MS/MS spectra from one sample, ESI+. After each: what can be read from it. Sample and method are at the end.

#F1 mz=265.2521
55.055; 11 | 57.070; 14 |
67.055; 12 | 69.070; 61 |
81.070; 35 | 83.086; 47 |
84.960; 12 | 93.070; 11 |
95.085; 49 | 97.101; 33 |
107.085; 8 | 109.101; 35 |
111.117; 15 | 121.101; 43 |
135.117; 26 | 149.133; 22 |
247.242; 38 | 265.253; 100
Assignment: FA 18:1, C18H34O2, [M+H-H2O]+ (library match). Eluted at 6.8 min.
Annotated peaks: 55.055: C4H7+; 57.070: C4H9+; 67.055: C5H7+ (loss of C13H26O); 69.070: C5H9+ (loss of C13H24O); 81.070: C6H9+ (loss of C12H24O); 83.086: C6H11+ (loss of C12H22O); 93.070: C7H9+ (loss of C11H24O); 95.085: C7H11+ (loss of C11H22O); 97.101: C7H13+ (loss of C11H20O); 107.085: C8H11+ (loss of C10H22O); 109.101: C8H13+ (loss of C10H20O); 111.117: C8H15+ (loss of C10H18O); 121.101: C9H13+ (loss of C9H20O); 135.117: C10H15+ (loss of C8H18O); 149.133: C11H17+ (loss of C7H16O); 247.242: C18H31+ (loss of H2O); 265.253: precursor

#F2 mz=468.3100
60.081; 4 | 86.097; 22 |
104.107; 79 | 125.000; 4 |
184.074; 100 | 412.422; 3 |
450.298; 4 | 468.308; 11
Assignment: Level 3: LPC 14:0 | C22H46NO7P | [M+H]+. Eluted at 5.6 min.
Annotated peaks: 60.081: C3H10N+; 86.097: C5H12N+; 104.107: C5H14NO+; 125.000: C2H6O4P+; 184.074: C5H15NO4P+; 468.308: precursor

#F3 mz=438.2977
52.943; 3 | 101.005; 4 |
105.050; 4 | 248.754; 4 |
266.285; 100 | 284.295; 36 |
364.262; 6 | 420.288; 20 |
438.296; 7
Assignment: Lipid LPE O-16:1 (C21H44NO6P, [M+H]+); chains and positions are not fixed. Eluted at 6.3 min.
Annotated peaks: 266.285: C18H36N+ (loss of C3H9O6P); 284.295: C18H38NO+ (loss of C3H7O5P); 364.262: C18H39NO4P+ (loss of C3H6O2); 420.288: C21H43NO5P+ (loss of H2O); 438.296: precursor

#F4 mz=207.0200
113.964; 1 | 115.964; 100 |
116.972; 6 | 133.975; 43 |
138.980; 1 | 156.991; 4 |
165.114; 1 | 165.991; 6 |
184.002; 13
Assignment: No confident match or formula. Eluted at 8.0 min.

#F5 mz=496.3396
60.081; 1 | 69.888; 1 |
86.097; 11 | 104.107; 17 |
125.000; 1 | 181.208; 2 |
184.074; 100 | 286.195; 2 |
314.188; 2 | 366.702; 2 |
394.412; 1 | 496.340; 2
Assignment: Lipid: LPC 16:0 (C24H50NO7P, [M+H]+). Branching and the place of the chain on the backbone are not determined. Eluted at 6.0 min.
Annotated peaks: 86.097: C5H12N+; 104.107: C5H14NO+; 184.074: C5H15NO4P+; 496.340: precursor

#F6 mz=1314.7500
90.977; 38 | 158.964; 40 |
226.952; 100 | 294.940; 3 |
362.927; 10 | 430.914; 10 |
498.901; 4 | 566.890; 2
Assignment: No confident match or formula. Eluted at 11.8 min.

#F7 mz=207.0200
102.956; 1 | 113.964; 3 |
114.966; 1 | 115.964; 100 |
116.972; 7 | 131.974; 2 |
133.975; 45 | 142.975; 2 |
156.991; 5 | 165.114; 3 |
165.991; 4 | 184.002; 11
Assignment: No confident match or formula. Eluted at 8.5 min.

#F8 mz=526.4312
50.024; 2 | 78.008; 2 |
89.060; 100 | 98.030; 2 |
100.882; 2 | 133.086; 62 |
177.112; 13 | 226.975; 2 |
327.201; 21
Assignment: C27H60NO8+; most likely C27H56O8 as [M+NH4]+. No structure assigned. Eluted at 7.2 min.
Candidates for C27H56O8 [M+NH4]+, with the chance of each: CCCCCCCCCCCCCOCCOCCOCCOCCOCCOCCOCCO (19%); CCCCCCCCCCCC(C)OCCOCCOCCOCCOCCOCCOCCO (in silico) (10%); something else (71%)
Annotated peaks: 327.201: C14H31O8+ (loss of C13H29N)

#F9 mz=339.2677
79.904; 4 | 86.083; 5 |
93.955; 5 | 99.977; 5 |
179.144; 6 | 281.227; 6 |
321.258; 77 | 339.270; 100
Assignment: Ion formula probably C24H35O+. Eluted at 5.7 min.
Annotated peaks: 179.144: C12H19O+ (loss of C12H16); 281.227: C21H29+ (loss of C3H6O); 321.258: C24H33+ (loss of H2O); 339.270: precursor

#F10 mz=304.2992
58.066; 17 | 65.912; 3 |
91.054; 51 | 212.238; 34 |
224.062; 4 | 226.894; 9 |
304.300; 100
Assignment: Benzododecinium, CCCCCCCCCCCC[N+](C)(C)Cc1ccccc1 or a close isomer (C21H38N, [M]+). Eluted at 6.0 min.
Candidates for C21H38N [M]+, with the chance of each: Benzododecinium, CCCCCCCCCCCC[N+](C)(C)Cc1ccccc1 (96%); something else (4%)
Annotated peaks: 58.066: C3H8N+; 91.054: C7H7+; 212.238: C14H30N+ (loss of C7H8); 304.300: precursor

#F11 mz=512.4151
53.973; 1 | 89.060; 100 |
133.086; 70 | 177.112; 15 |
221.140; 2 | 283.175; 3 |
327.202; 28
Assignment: C26H58NO8+; most likely C26H54O8 as [M+NH4]+. No structure assigned. Class: Organooxygen compounds. Eluted at 6.9 min.
Candidates for C26H54O8 [M+NH4]+, with the chance of each: Dodecylheptaglycol, CCCCCCCCCCCCOCCOCCOCCOCCOCCOCCOCCO (30%); CCCCCCCCCCC(C)OCCOCCOCCOCCOCCOCCOCCO (in silico) (5%); something else (65%)
Annotated peaks: 89.060: C4H9O2+; 133.086: C6H13O3+; 177.112: C8H17O4+; 327.202: C14H31O8+ (loss of C12H27N)

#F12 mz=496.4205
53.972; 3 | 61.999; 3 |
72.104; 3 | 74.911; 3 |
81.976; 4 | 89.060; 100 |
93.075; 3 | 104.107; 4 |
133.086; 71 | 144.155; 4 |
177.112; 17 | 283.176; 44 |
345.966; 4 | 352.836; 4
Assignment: C26H58NO7+; most likely C26H54O7 as [M+NH4]+. No structure assigned. Eluted at 7.6 min.
Candidates for C26H54O7 [M+NH4]+, with the chance of each: 3,6,9,12,15,18-Hexaoxadotriacontan-1-ol, CCCCCCCCCCCCCCOCCOCCOCCOCCOCCOCCO (30%); CCCCCCCCCCCCC(C)OCCOCCOCCOCCOCCOCCO (in silico) (7%); something else (63%)
Annotated peaks: 283.176: C12H27O7+

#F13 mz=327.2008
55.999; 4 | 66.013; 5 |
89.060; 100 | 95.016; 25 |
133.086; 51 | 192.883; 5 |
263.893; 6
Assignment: Best structure, with high confidence: heptaethylene glycol, OCCOCCOCCOCCOCCOCCOCCO (C14H30O8, [M+H]+). Class: Organooxygen compounds. Eluted at 7.3 min.
Candidates for C14H30O8 [M+H]+, with the chance of each: heptaethylene glycol, OCCOCCOCCOCCOCCOCCOCCO (96%); something else (4%)
Annotated peaks: 89.060: C4H9O2+; 133.086: C6H13O3+ (loss of C8H18O5)

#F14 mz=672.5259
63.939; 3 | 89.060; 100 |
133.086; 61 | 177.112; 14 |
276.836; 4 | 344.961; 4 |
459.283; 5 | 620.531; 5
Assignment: C34H74NO11+; most likely C34H70O11 as [M+NH4]+. No structure assigned. Class: Organooxygen compounds. Eluted at 7.5 min.
Candidates for C34H70O11 [M+NH4]+, with the chance of each: CCCCCCCCCCCCCCOCCOCCOCCOCCOCCOCCOCCOCCOCCOCCO (28%); CCCCCCCCCCCCC(C)OCCOCCOCCOCCOCCOCCOCCOCCOCCOCCO (in silico) (5%); something else (67%)
Annotated peaks: 89.060: C4H9O2+; 133.086: C6H13O3+; 177.112: C8H17O4+

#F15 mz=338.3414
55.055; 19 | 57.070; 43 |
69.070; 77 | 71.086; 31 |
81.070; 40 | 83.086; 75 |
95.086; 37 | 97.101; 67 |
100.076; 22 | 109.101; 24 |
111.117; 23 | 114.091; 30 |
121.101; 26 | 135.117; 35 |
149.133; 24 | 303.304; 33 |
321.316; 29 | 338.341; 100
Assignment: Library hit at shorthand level: FA 22:1 amide | C22H43NO | [M+H]+. Eluted at 9.2 min.
Annotated peaks: 55.055: C4H7+; 57.070: C4H9+; 69.070: C5H9+; 71.086: C5H11+; 81.070: C6H9+; 83.086: C6H11+; 95.086: C7H11+; 97.101: C7H13+; 100.076: C5H10NO+; 109.101: C8H13+; 111.117: C8H15+; 114.091: C6H12NO+; 121.101: C9H13+; 135.117: C10H15+; 149.133: C11H17+ (loss of C11H27NO); 321.316: C22H41O+ (loss of NH3); 338.341: precursor

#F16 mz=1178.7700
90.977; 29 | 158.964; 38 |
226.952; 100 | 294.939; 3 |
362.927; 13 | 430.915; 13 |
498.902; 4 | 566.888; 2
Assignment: Unknown. Eluted at 11.8 min.

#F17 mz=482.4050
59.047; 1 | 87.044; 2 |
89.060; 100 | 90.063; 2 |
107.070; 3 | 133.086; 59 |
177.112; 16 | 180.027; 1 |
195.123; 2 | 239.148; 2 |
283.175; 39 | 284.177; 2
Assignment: C25H56NO7+; most likely C25H52O7 as [M+NH4]+. No structure assigned. Eluted at 7.3 min.
Candidates for C25H52O7 [M+NH4]+, with the chance of each: CCCCCCCCCCCCCOCCOCCOCCOCCOCCOCCO (28%); CCCCCCCCCCCC(C)OCCOCCOCCOCCOCCOCCO (in silico) (6%); something else (66%)
Annotated peaks: 283.175: C12H27O7+ (loss of C13H29N)

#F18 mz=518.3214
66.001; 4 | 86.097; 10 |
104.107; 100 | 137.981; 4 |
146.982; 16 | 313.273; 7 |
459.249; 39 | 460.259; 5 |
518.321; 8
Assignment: C24H50NO7P, seen as [M+Na]+: LPC 16:0. Eluted at 6.2 min.
Annotated peaks: 86.097: C5H12N+; 104.107: C5H14NO+; 146.982: C2H5NaO4P+; 459.249: C21H41NaO7P+ (loss of C3H9N); 518.321: precursor

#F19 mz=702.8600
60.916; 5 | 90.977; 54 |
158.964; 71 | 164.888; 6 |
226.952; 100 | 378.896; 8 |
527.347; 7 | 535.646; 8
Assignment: Not annotated. Eluted at 11.7 min.

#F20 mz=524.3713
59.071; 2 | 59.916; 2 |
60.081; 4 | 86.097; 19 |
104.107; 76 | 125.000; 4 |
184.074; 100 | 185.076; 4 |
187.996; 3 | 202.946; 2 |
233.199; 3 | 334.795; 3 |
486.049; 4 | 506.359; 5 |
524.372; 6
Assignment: LPC 18:0, C26H54NO7P, [M+H]+; lysophosphatidylcholine by its class-specific fragments. The spectrum gives chain length, not branching or attachment site. Eluted at 6.8 min.
Annotated peaks: 86.097: C5H12N+; 104.107: C5H14NO+; 184.074: C5H15NO4P+; 524.372: precursor

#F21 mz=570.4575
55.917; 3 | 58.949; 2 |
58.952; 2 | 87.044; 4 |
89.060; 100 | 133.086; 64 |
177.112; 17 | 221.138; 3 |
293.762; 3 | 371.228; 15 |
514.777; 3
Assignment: C29H64NO9+; most likely C29H60O9 as [M+NH4]+. No structure assigned. Class: Organooxygen compounds. Eluted at 7.2 min.
Candidates for C29H60O9 [M+NH4]+, with the chance of each: CCCCCCCCCCCC(C)OCCOCCOCCOCCOCCOCCOCCOCCO (26%); CCCCCCCCCCCCCOCCOCCOCCOCCOCCOCCOCCOCCO (14%); CCCCCCCCCCC(CC)OCCOCCOCCOCCOCCOCCOCCOCCO (in silico) (4%); CCCCCCC(CCCCCC)OCCOCCOCCOCCOCCOCCOCCOCCO (in silico) (3%); something else (53%)
Annotated peaks: 89.060: C4H9O2+; 133.086: C6H13O3+; 177.112: C8H17O4+; 371.228: C16H35O9+ (loss of C13H29N)

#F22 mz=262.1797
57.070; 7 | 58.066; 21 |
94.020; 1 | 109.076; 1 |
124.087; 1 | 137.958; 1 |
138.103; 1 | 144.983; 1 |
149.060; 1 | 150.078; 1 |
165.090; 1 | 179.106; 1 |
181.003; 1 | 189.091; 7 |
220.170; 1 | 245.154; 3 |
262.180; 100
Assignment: Composition C16H24NO2+; not identified further. Eluted at 11.8 min.
Annotated peaks: 57.070: C4H9+; 58.066: C3H8N+; 165.090: C10H13O2+ (loss of C6H11N); 179.106: C11H15O2+ (loss of C5H9N); 189.091: C12H13O2+ (loss of C4H11N); 220.170: C14H22NO+ (loss of C2H2O); 245.154: C16H21O2+ (loss of NH3); 262.180: precursor

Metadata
MS platform: Q Exactive
Sample: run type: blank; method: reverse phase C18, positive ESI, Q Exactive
Data set: ABX 3D Mouse Plates 1-16
Repository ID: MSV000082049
